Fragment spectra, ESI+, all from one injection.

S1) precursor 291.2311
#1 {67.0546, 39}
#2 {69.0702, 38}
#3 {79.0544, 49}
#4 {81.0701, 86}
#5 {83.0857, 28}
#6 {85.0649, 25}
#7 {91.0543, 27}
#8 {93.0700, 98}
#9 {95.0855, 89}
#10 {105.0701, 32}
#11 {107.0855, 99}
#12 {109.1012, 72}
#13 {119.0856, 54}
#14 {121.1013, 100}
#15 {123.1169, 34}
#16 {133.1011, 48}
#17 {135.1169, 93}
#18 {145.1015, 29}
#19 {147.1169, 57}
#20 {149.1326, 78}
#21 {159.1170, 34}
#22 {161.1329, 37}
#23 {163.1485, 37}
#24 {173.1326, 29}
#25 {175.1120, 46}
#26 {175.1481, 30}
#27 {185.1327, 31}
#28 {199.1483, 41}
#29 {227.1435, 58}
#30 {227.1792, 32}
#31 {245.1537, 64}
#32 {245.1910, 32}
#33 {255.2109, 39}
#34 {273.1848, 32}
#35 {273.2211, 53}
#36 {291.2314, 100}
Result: The ion is C19H31O2+. Estimated probability 1.00. It comes off at 4.8 min.
Fragment ions: 291.2314 = C19H31O2+ precursor; 273.2211 = C19H29O+ (loss of H2O); 255.2109 = C19H27+ (loss of 2 H2O); 245.1910 = C17H25O+ (loss of C2H6O); 227.1792 = C17H23+ (loss of C2H8O2); 175.1481 = C13H19+; 175.1120 = C12H15O+; 173.1326 = C13H17+; 163.1485 = C12H19+; 161.1329 = C12H17+; 149.1326 = C11H17+; 135.1169 = C10H15+; 123.1169 = C9H15+; 119.0856 = C9H11+; 109.1012 = C8H13+; 107.0855 = C8H11+; 105.0701 = C8H9+; 95.0855 = C7H11+; 93.0700 = C7H9+; 91.0543 = C7H7+; 85.0649 = C5H9O+; 83.0857 = C6H11+; 81.0701 = C6H9+; 79.0544 = C6H7+; 69.0702 = C5H9+; 67.0546 = C5H7+

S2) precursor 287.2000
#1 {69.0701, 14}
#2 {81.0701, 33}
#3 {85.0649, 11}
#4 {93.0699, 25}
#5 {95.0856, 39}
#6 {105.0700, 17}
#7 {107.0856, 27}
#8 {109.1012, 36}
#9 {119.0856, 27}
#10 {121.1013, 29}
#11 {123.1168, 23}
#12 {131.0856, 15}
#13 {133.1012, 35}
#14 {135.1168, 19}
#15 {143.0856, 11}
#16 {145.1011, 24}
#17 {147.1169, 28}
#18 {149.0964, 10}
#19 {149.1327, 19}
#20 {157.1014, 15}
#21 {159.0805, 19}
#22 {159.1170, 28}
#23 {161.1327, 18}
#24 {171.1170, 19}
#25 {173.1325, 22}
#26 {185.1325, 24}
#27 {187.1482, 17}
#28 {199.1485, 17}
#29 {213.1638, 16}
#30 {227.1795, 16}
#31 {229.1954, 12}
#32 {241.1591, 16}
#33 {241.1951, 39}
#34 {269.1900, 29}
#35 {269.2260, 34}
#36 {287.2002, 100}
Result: The ion is C19H27O2+. Estimated probability 1.00. It comes off at 4.8 min.
Fragment ions: 287.2002 = C19H27O2+ precursor; 269.1900 = C19H25O+ (loss of H2O); 241.1951 = C18H25+ (loss of CH2O2); 241.1591 = C17H21O+ (loss of C2H6O); 229.1954 = C17H25+ (loss of C2H2O2); 227.1795 = C17H23+ (loss of C2H4O2); 213.1638 = C16H21+ (loss of C3H6O2); 199.1485 = C15H19+ (loss of C4H8O2); 187.1482 = C14H19+; 185.1325 = C14H17+; 173.1325 = C13H17+; 171.1170 = C13H15+; 161.1327 = C12H17+; 159.0805 = C11H11O+; 157.1014 = C12H13+; 149.1327 = C11H17+; 149.0964 = C10H13O+; 143.0856 = C11H11+; 135.1168 = C10H15+; 123.1168 = C9H15+; 119.0856 = C9H11+; 109.1012 = C8H13+; 107.0856 = C8H11+; 105.0700 = C8H9+; 95.0856 = C7H11+; 93.0699 = C7H9+; 85.0649 = C5H9O+; 81.0701 = C6H9+; 69.0701 = C5H9+

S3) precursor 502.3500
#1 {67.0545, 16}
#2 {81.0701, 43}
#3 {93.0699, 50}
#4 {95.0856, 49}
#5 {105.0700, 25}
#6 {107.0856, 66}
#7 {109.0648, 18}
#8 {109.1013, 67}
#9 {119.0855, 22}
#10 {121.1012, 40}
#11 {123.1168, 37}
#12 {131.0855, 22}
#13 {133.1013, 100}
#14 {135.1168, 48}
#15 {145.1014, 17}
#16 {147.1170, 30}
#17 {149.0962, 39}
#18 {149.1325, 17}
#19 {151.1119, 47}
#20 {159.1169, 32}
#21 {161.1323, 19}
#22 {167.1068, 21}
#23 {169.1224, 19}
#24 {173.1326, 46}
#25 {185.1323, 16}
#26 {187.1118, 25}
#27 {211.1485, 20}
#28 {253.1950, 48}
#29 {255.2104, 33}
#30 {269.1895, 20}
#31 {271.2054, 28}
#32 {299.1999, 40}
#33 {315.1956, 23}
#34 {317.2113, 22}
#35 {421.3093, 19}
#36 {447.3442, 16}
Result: C30H48NO5+; most likely C30H44O5 as [M+NH4]+. No structure assigned. Estimated probability 0.97. It comes off at 4.8 min.
Fragment ions: 421.3093 = C29H41O2+ (loss of CH7NO3); 317.2113 = C20H29O3+; 315.1956 = C20H27O3+; 299.1999 = C20H27O2+; 271.2054 = C19H27O+; 269.1895 = C19H25O+; 255.2104 = C19H27+; 253.1950 = C19H25+; 211.1485 = C16H19+; 187.1118 = C13H15O+; 185.1323 = C14H17+; 173.1326 = C13H17+; 169.1224 = C10H17O2+; 167.1068 = C10H15O2+; 161.1323 = C12H17+; 151.1119 = C10H15O+; 149.1325 = C11H17+; 149.0962 = C10H13O+; 135.1168 = C10H15+; 123.1168 = C9H15+; 119.0855 = C9H11+; 109.1013 = C8H13+; 109.0648 = C7H9O+; 107.0856 = C8H11+; 105.0700 = C8H9+; 95.0856 = C7H11+; 93.0699 = C7H9+; 81.0701 = C6H9+; 67.0545 = C5H7+

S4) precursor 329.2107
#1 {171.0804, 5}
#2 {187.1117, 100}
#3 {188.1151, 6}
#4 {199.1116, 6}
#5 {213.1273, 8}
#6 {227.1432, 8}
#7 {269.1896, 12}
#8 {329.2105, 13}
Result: The ion is C21H29O3+. Likely class: Prenol lipids. Estimated probability 1.00. It comes off at 4.8 min.
Fragment ions: 329.2105 = C21H29O3+ precursor; 269.1896 = C19H25O+ (loss of C2H4O2); 227.1432 = C16H19O+; 213.1273 = C15H17O+; 199.1116 = C14H15O+; 187.1117 = C13H15O+; 171.0804 = C12H11O+

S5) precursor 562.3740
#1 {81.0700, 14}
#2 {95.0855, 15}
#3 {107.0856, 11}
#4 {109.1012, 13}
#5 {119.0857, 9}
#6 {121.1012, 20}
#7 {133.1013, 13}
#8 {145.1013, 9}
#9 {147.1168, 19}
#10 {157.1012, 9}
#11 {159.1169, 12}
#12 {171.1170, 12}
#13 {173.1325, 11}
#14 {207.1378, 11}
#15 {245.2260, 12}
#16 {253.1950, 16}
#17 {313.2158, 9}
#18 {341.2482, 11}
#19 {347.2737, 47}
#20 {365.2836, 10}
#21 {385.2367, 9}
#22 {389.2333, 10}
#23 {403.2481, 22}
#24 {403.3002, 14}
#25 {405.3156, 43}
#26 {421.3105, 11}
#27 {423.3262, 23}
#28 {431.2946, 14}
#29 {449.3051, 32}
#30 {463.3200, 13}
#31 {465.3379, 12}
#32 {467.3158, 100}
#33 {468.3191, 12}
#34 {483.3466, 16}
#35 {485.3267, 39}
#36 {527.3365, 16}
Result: The ion is C32H52NO7+. Estimated probability 0.98. It comes off at 4.8 min.
Fragment ions: 527.3365 = C32H47O6+ (loss of H2O + NH3); 485.3267 = C30H45O5+ (loss of C2H7NO2); 483.3466 = C31H47O4+ (loss of CH5NO3); 467.3158 = C30H43O4+ (loss of C2H9NO3); 465.3379 = C31H45O3+ (loss of CH7NO4); 463.3200 = C31H43O3+ (loss of CH9NO4); 449.3051 = C30H41O3+; 431.2946 = C30H39O2+; 423.3262 = C29H43O2+; 421.3105 = C29H41O2+; 405.3156 = C29H41O+; 403.3002 = C29H39O+; 403.2481 = C24H35O5+; 389.2333 = C23H33O5+; 385.2367 = C24H33O4+; 365.2836 = C26H37O+; 341.2482 = C23H33O2+; 313.2158 = C21H29O2+; 253.1950 = C19H25+; 245.2260 = C18H29+; 207.1378 = C13H19O2+; 173.1325 = C13H17+; 171.1170 = C13H15+; 157.1012 = C12H13+; 119.0857 = C9H11+; 109.1012 = C8H13+; 107.0856 = C8H11+; 95.0855 = C7H11+; 81.0700 = C6H9+

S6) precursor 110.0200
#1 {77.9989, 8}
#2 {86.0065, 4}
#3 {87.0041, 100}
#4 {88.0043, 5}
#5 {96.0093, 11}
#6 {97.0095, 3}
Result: Not annotated. It comes off at 4.9 min.

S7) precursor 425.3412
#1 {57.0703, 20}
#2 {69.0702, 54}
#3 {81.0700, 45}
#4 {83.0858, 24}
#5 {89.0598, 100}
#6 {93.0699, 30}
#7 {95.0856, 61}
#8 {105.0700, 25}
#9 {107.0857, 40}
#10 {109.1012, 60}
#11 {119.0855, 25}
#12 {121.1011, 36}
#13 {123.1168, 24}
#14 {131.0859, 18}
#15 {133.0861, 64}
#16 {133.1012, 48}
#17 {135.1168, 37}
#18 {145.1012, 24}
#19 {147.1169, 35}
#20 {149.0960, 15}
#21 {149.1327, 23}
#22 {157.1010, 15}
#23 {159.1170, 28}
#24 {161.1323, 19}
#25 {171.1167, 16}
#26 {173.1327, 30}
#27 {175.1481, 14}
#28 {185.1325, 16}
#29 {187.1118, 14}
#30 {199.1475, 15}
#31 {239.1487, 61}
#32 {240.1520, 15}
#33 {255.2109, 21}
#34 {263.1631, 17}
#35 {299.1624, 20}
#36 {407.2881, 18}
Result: The ion is C29H45O2+. Estimated probability 0.95. It comes off at 4.9 min.
Structure candidates for C29H44O2 [M+H]+, most likely first: CC(C)C(C)C=CC(C)C1CCC2C3=CC=C4CC(OC=O)CCC4(C)C3CCC21C: 7%; CC(=O)OC1CCCC2=CC=C3C4CCC(C(C)CCC=C(C)C)C4(C)CCC3C21C: 4%; C=C1CCC(OC(C)=O)CC1=CC=C1CCCC2(C)C1CCC2C(C)C=CCC(C)C: 4%; none of these: 85%
Fragment ions: 255.2109 = C19H27+; 199.1475 = C15H19+; 187.1118 = C13H15O+; 185.1325 = C14H17+; 175.1481 = C13H19+; 173.1327 = C13H17+; 171.1167 = C13H15+; 161.1323 = C12H17+; 157.1010 = C12H13+; 149.1327 = C11H17+; 149.0960 = C10H13O+; 135.1168 = C10H15+; 123.1168 = C9H15+; 119.0855 = C9H11+; 109.1012 = C8H13+; 107.0857 = C8H11+; 105.0700 = C8H9+; 95.0856 = C7H11+; 93.0699 = C7H9+; 83.0858 = C6H11+; 81.0700 = C6H9+; 69.0702 = C5H9+; 57.0703 = C4H9+

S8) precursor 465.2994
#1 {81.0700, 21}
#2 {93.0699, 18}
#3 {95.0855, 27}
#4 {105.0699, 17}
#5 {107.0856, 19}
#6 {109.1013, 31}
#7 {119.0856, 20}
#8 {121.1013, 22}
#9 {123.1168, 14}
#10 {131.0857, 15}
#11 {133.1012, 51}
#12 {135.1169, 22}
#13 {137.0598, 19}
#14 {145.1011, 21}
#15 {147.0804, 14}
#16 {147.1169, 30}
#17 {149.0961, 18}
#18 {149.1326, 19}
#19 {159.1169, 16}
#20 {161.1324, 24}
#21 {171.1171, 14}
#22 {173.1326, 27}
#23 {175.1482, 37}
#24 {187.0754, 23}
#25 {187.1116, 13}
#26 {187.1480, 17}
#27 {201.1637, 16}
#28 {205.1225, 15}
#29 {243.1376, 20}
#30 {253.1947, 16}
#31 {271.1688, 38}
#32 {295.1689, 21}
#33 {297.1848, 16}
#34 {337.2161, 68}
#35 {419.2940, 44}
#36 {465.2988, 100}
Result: The ion is C30H41O4+. Estimated probability 0.94. It comes off at 4.9 min.
Fragment ions: 465.2988 = C30H41O4+ precursor; 419.2940 = C29H39O2+ (loss of CH2O2); 337.2161 = C23H29O2+; 297.1848 = C20H25O2+; 295.1689 = C20H23O2+; 271.1688 = C18H23O2+; 253.1947 = C19H25+; 243.1376 = C16H19O2+; 205.1225 = C13H17O2+; 201.1637 = C15H21+; 187.1480 = C14H19+; 187.1116 = C13H15O+; 187.0754 = C12H11O2+; 175.1482 = C13H19+; 173.1326 = C13H17+; 171.1171 = C13H15+; 161.1324 = C12H17+; 149.1326 = C11H17+; 149.0961 = C10H13O+; 147.0804 = C10H11O+; 137.0598 = C8H9O2+; 135.1169 = C10H15+; 123.1168 = C9H15+; 119.0856 = C9H11+; 109.1013 = C8H13+; 107.0856 = C8H11+; 105.0699 = C8H9+; 95.0855 = C7H11+; 93.0699 = C7H9+; 81.0700 = C6H9+

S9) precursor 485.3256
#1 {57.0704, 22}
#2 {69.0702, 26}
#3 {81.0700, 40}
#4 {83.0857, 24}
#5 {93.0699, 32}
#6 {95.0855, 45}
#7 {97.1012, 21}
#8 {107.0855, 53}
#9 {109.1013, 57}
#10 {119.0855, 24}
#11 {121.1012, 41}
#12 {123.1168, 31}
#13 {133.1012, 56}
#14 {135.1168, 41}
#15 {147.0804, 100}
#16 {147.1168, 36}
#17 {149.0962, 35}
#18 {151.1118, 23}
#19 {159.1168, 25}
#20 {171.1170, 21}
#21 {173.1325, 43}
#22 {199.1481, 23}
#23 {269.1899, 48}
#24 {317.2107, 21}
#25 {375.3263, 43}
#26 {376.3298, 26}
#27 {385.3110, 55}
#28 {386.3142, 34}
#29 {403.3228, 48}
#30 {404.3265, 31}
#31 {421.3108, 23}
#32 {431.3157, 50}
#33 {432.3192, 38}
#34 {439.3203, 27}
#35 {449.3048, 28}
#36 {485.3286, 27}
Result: The ion is C30H45O5+. Estimated probability 0.97. Possibly an in-source product of S5. It comes off at 4.9 min.
Fragment ions: 485.3286 = C30H45O5+ precursor; 449.3048 = C30H41O3+ (loss of 2 H2O); 439.3203 = C29H43O3+ (loss of CH2O2); 431.3157 = C27H43O4+ (loss of C3H2O); 421.3108 = C29H41O2+ (loss of CH2O2 + H2O); 403.3228 = C26H43O3+ (loss of C4H2O2); 385.3110 = C26H41O2+; 317.2107 = C20H29O3+; 269.1899 = C19H25O+; 199.1481 = C15H19+; 173.1325 = C13H17+; 171.1170 = C13H15+; 151.1118 = C10H15O+; 149.0962 = C10H13O+; 147.0804 = C10H11O+; 135.1168 = C10H15+; 123.1168 = C9H15+; 119.0855 = C9H11+; 109.1013 = C8H13+; 107.0855 = C8H11+; 97.1012 = C7H13+; 95.0855 = C7H11+; 93.0699 = C7H9+; 83.0857 = C6H11+; 81.0700 = C6H9+; 69.0702 = C5H9+; 57.0704 = C4H9+

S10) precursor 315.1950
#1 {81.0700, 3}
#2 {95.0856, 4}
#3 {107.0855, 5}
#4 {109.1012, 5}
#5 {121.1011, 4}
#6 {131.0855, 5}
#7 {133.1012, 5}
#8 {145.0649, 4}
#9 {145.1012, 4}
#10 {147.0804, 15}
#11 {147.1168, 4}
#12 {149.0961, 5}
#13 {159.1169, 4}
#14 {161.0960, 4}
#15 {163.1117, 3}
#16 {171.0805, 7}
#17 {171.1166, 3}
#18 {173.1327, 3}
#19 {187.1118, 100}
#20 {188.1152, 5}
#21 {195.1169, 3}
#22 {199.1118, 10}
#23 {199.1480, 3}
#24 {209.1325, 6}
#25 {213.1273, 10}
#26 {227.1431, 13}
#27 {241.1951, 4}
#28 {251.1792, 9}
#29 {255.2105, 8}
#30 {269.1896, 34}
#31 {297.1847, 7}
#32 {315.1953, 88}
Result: C20H26O3, [M+H]+: 1,4a-dimethyl-9-oxo-7-propan-2-yl-3,4,10,10a-tetrahydro-2H-phenanthrene-1-carboxylic acid or an isomer (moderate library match). CC(C)c1ccc2c(c1)C(=O)CC1C(C)(C(=O)O)CCCC21C. It comes off at 4.9 min.
Fragment ions: 315.1953 = C20H27O3+ precursor; 269.1896 = C19H25O+ (loss of CH2O2); 251.1792 = C19H23+ (loss of CH2O2 + H2O); 227.1431 = C16H19O+ (loss of C4H8O2); 213.1273 = C15H17O+; 209.1325 = C16H17+; 199.1118 = C14H15O+; 187.1118 = C13H15O+; 173.1327 = C13H17+; 171.1166 = C13H15+; 171.0805 = C12H11O+; 163.1117 = C11H15O+; 149.0961 = C10H13O+; 147.0804 = C10H11O+; 145.0649 = C10H9O+; 109.1012 = C8H13+; 107.0855 = C8H11+; 81.0700 = C6H9+

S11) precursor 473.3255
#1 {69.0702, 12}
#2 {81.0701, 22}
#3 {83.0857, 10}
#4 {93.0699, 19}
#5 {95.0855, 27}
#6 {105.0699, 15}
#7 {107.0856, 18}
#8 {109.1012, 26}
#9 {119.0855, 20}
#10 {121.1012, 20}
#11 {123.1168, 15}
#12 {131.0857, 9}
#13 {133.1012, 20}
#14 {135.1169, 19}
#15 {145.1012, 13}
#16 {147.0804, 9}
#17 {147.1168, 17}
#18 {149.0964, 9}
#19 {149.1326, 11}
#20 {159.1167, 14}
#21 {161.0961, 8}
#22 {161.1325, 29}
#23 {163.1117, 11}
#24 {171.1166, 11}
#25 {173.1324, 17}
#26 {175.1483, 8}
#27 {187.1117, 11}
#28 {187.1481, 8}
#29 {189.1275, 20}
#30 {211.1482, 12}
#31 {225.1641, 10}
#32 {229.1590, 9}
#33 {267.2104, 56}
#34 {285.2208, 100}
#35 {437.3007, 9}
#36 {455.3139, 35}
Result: The ion is C29H45O5+. Estimated probability 0.97. It comes off at 4.9 min.
Fragment ions: 455.3139 = C29H43O4+ (loss of H2O); 285.2208 = C20H29O+; 267.2104 = C20H27+; 229.1590 = C16H21O+; 225.1641 = C17H21+; 211.1482 = C16H19+; 189.1275 = C13H17O+; 187.1481 = C14H19+; 187.1117 = C13H15O+; 175.1483 = C13H19+; 173.1324 = C13H17+; 171.1166 = C13H15+; 163.1117 = C11H15O+; 161.1325 = C12H17+; 161.0961 = C11H13O+; 149.1326 = C11H17+; 149.0964 = C10H13O+; 147.0804 = C10H11O+; 135.1169 = C10H15+; 123.1168 = C9H15+; 119.0855 = C9H11+; 109.1012 = C8H13+; 107.0856 = C8H11+; 105.0699 = C8H9+; 95.0855 = C7H11+; 93.0699 = C7H9+; 83.0857 = C6H11+; 81.0701 = C6H9+; 69.0702 = C5H9+

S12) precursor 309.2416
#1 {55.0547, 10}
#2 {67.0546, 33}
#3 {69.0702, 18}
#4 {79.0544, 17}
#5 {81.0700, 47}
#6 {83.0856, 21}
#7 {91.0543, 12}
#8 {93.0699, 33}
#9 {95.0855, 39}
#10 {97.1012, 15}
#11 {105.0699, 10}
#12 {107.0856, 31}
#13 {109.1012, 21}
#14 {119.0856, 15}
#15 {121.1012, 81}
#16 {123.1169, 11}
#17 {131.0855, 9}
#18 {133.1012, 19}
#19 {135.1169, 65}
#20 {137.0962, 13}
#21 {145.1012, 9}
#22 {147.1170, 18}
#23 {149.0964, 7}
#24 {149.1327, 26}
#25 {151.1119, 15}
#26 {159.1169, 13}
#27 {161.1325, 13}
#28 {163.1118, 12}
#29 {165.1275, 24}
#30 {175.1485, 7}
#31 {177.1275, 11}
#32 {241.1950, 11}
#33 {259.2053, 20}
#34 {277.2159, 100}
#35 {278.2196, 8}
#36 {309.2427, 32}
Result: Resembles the [M+H-H2O]+ spectrum of FA 18:1;O methyl ester (m/z 295.2632); the precursor differs by +O -H2. Ion formula C19H33O3+. Likely change: CH2 oxidized to a carbonyl. The scaffold is a hypothesis. It comes off at 4.9 min.
Fragment ions: 309.2427 = C19H33O3+ precursor; 277.2159 = C18H29O2+ (loss of CH4O); 259.2053 = C18H27O+ (loss of CH6O2); 177.1275 = C12H17O+; 175.1485 = C13H19+; 165.1275 = C11H17O+; 163.1118 = C11H15O+; 161.1325 = C12H17+; 151.1119 = C10H15O+; 149.1327 = C11H17+; 149.0964 = C10H13O+; 137.0962 = C9H13O+; 135.1169 = C10H15+; 123.1169 = C9H15+; 119.0856 = C9H11+; 109.1012 = C8H13+; 107.0856 = C8H11+; 105.0699 = C8H9+; 97.1012 = C7H13+; 95.0855 = C7H11+; 93.0699 = C7H9+; 91.0543 = C7H7+; 83.0856 = C6H11+; 81.0700 = C6H9+; 79.0544 = C6H7+; 69.0702 = C5H9+; 67.0546 = C5H7+; 55.0547 = C4H7+

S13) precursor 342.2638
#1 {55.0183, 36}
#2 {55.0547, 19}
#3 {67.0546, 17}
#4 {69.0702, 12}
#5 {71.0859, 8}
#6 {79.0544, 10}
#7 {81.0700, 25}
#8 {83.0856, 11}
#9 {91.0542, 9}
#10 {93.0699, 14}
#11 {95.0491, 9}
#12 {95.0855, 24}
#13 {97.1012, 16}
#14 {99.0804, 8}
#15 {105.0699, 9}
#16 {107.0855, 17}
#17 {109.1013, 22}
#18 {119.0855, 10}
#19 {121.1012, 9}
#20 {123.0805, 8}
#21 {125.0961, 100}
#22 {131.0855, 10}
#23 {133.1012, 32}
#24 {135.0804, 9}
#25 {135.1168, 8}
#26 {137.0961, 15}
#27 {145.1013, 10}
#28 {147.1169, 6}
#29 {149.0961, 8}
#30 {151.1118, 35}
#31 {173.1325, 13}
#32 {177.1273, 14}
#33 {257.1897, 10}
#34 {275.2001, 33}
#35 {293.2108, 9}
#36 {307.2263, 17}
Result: The ion is C19H36NO4+. Estimated probability 1.00. It comes off at 4.9 min.
Fragment ions: 307.2263 = C19H31O3+ (loss of H2O + NH3); 293.2108 = C18H29O3+ (loss of CH7NO); 275.2001 = C18H27O2+ (loss of CH9NO2); 257.1897 = C18H25O+ (loss of CH11NO3); 177.1273 = C12H17O+; 173.1325 = C13H17+; 151.1118 = C10H15O+; 149.0961 = C10H13O+; 137.0961 = C9H13O+; 135.1168 = C10H15+; 135.0804 = C9H11O+; 125.0961 = C8H13O+; 123.0805 = C8H11O+; 119.0855 = C9H11+; 109.1013 = C8H13+; 107.0855 = C8H11+; 105.0699 = C8H9+; 99.0804 = C6H11O+; 97.1012 = C7H13+; 95.0855 = C7H11+; 95.0491 = C6H7O+; 93.0699 = C7H9+; 91.0542 = C7H7+; 83.0856 = C6H11+; 81.0700 = C6H9+; 79.0544 = C6H7+; 71.0859 = C5H11+; 69.0702 = C5H9+; 67.0546 = C5H7+; 55.0547 = C4H7+; 55.0183 = C3H3O+

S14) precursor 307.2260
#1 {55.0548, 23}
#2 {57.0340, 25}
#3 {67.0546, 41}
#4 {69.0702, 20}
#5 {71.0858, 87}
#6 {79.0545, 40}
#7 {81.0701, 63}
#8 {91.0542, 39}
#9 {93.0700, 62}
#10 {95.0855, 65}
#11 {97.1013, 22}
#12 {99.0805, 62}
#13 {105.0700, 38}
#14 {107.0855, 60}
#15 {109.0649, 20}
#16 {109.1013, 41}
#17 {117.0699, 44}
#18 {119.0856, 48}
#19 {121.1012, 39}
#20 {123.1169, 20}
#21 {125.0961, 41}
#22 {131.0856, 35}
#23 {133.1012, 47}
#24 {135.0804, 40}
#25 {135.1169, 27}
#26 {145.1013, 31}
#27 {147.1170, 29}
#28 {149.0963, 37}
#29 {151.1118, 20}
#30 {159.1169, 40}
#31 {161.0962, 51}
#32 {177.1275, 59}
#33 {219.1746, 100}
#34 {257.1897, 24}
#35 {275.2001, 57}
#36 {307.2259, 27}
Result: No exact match. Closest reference: FA 18:3;O2 ([M+H-H2O]+ 293.2111), shifted by +14.0157 (+CH2). Ion formula C19H31O3+. The link is tentative. Possibly an in-source product of S13. It comes off at 4.9 min.
Fragment ions: 307.2259 = C19H31O3+ precursor; 275.2001 = C18H27O2+ (loss of CH4O); 177.1275 = C12H17O+; 151.1118 = C10H15O+; 149.0963 = C10H13O+; 135.1169 = C10H15+; 135.0804 = C9H11O+; 125.0961 = C8H13O+; 123.1169 = C9H15+; 119.0856 = C9H11+; 117.0699 = C9H9+; 109.1013 = C8H13+; 109.0649 = C7H9O+; 107.0855 = C8H11+; 105.0700 = C8H9+; 99.0805 = C6H11O+; 97.1013 = C7H13+; 95.0855 = C7H11+; 93.0700 = C7H9+; 91.0542 = C7H7+; 81.0701 = C6H9+; 79.0545 = C6H7+; 69.0702 = C5H9+; 67.0546 = C5H7+; 57.0340 = C3H5O+; 55.0548 = C4H7+

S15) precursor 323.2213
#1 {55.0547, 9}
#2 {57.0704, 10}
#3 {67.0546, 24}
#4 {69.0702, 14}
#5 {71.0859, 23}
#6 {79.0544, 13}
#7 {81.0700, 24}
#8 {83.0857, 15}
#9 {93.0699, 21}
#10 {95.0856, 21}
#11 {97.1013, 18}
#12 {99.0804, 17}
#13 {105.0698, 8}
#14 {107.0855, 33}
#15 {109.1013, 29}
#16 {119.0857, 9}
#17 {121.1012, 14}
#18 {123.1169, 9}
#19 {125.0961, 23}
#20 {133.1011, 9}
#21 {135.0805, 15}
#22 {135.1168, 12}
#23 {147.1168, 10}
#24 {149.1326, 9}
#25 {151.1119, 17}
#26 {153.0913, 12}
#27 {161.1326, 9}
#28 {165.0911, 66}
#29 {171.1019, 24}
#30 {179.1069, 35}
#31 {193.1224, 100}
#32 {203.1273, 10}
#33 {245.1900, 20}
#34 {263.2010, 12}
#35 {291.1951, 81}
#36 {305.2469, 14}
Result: C19H31O4+; most likely C19H30O4 as [M+H]+. No structure assigned. Estimated probability 0.94. It comes off at 4.9 min.
Fragment ions: 291.1951 = C18H27O3+ (loss of CH4O); 263.2010 = C17H27O2+ (loss of C2H4O2); 245.1900 = C17H25O+ (loss of C2H6O3); 203.1273 = C10H19O4+; 193.1224 = C12H17O2+; 179.1069 = C11H15O2+; 171.1019 = C9H15O3+; 165.0911 = C10H13O2+; 161.1326 = C12H17+; 153.0913 = C9H13O2+; 151.1119 = C10H15O+; 149.1326 = C11H17+; 135.1168 = C10H15+; 135.0805 = C9H11O+; 125.0961 = C8H13O+; 123.1169 = C9H15+; 119.0857 = C9H11+; 109.1013 = C8H13+; 107.0855 = C8H11+; 105.0698 = C8H9+; 99.0804 = C6H11O+; 97.1013 = C7H13+; 95.0856 = C7H11+; 93.0699 = C7H9+; 83.0857 = C6H11+; 81.0700 = C6H9+; 79.0544 = C6H7+; 71.0859 = C5H11+; 69.0702 = C5H9+; 67.0546 = C5H7+; 57.0704 = C4H9+; 55.0547 = C4H7+

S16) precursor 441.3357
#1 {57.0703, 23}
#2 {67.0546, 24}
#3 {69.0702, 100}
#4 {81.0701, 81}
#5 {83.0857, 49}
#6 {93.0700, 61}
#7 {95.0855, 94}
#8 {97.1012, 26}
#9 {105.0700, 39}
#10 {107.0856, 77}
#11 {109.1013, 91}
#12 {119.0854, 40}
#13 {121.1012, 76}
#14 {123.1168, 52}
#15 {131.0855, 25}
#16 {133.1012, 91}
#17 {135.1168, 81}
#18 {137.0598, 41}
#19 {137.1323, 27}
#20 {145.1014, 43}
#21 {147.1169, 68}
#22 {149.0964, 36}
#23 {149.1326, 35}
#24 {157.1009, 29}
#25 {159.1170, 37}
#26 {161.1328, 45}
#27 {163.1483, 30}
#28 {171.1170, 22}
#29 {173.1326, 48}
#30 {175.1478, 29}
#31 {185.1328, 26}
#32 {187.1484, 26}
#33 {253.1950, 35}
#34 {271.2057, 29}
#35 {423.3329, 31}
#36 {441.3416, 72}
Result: No annotation. It comes off at 4.9 min.

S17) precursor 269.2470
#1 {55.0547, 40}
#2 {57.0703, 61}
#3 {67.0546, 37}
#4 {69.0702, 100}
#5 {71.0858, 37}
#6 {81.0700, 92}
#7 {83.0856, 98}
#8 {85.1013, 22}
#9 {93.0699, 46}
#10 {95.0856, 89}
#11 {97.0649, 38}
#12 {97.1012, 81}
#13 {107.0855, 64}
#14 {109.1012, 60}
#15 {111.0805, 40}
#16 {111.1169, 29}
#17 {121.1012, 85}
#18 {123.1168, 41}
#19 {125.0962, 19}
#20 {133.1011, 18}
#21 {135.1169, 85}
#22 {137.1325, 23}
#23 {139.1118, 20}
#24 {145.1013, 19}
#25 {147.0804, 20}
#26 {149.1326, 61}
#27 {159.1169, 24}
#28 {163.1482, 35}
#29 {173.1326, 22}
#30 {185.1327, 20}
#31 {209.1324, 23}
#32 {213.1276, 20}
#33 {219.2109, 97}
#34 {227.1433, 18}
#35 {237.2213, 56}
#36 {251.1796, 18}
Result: The ion is C17H33O2+. Likely class: Fatty Acyls. Estimated probability 1.00. It comes off at 4.9 min.
Structure candidates for C17H34O3 [M+H-H2O]+, most likely first: methyl 7-hydroxyhexadecanoate, CCCCCCCCCC(O)CCCCCC(=O)OC: 7%; methyl 10-hydroxyhexadecanoate, CCCCCCC(O)CCCCCCCCC(=O)OC: 7%; methyl 8-hydroxyhexadecanoate, CCCCCCCCC(O)CCCCCCC(=O)OC: 6%; methyl 6-hydroxyhexadecanoate, CCCCCCCCCCC(O)CCCCC(=O)OC: 5%; methyl 9-hydroxyhexadecanoate, CCCCCCCC(O)CCCCCCCC(=O)OC: 3%; none of these: 72%
Fragment ions: 237.2213 = C16H29O+ (loss of CH4O); 219.2109 = C16H27+ (loss of CH6O2); 139.1118 = C9H15O+; 137.1325 = C10H17+; 135.1169 = C10H15+; 125.0962 = C8H13O+; 123.1168 = C9H15+; 111.1169 = C8H15+; 111.0805 = C7H11O+; 109.1012 = C8H13+; 107.0855 = C8H11+; 97.1012 = C7H13+; 97.0649 = C6H9O+; 95.0856 = C7H11+; 93.0699 = C7H9+; 85.1013 = C6H13+; 83.0856 = C6H11+; 81.0700 = C6H9+; 71.0858 = C5H11+; 69.0702 = C5H9+; 67.0546 = C5H7+; 57.0703 = C4H9+; 55.0547 = C4H7+

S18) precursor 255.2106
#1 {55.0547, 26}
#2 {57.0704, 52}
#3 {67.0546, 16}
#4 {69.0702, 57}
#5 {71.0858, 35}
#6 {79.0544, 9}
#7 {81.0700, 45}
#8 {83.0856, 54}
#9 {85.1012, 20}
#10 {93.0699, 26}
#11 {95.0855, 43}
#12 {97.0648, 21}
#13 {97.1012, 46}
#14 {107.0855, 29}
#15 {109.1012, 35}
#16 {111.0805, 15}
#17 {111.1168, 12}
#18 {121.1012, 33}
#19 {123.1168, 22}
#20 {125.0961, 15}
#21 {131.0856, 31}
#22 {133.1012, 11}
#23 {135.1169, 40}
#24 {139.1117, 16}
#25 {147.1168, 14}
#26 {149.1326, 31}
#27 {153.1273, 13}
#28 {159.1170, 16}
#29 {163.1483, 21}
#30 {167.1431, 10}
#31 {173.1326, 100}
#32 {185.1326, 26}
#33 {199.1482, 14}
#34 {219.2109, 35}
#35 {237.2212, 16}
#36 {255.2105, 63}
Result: The ion is C19H27+. Estimated probability 1.00. It comes off at 5.0 min.
Fragment ions: 255.2105 = C19H27+ precursor; 199.1482 = C15H19+ (loss of C4H8); 185.1326 = C14H17+ (loss of C5H10); 173.1326 = C13H17+ (loss of C6H10); 163.1483 = C12H19+ (loss of C7H8); 149.1326 = C11H17+; 135.1169 = C10H15+; 123.1168 = C9H15+; 111.1168 = C8H15+; 109.1012 = C8H13+; 107.0855 = C8H11+; 97.1012 = C7H13+; 95.0855 = C7H11+; 93.0699 = C7H9+; 85.1012 = C6H13+; 83.0856 = C6H11+; 81.0700 = C6H9+; 79.0544 = C6H7+; 71.0858 = C5H11+; 69.0702 = C5H9+; 67.0546 = C5H7+; 57.0704 = C4H9+; 55.0547 = C4H7+

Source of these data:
Source given for the study: environmental samples
Acquired on: Q Exactive
Study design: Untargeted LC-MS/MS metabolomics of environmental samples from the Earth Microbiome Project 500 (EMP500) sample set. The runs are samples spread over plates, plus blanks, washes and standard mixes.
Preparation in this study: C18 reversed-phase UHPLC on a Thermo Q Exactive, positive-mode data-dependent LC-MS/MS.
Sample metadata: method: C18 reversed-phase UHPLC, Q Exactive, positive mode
Project: EMP 500 Metabolomics
